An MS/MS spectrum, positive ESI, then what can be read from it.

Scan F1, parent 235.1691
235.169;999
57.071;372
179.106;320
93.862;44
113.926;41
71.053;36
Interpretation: C15H23O2+; most likely C15H22O2 as [M+H]+. No structure assigned. Estimated probability 0.93. RT 3.6 min.
Chance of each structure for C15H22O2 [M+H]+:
3,5-Ditert-butyl-4-hydroxybenzaldehyde, CC(C)(C)c1cc(C=O)cc(C(C)(C)C)c1O 37%
1-(3-tert-butyl-4-hydroxy-5-methylphenyl)butan-1-one, CCCC(=O)c1cc(C)c(O)c(C(C)(C)C)c1 6%
3,5-Di-tert-butylsalicylaldehyde, CC(C)(C)c1cc(C=O)c(O)c(C(C)(C)C)c1 6%
none of these 51%
Fragment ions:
57.071 = C4H9+
179.106 = C11H15O2+ (C4H8 lost)
235.169 = precursor

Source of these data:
Mass spectrometer: Q Exactive HF
Run type: blank
Title: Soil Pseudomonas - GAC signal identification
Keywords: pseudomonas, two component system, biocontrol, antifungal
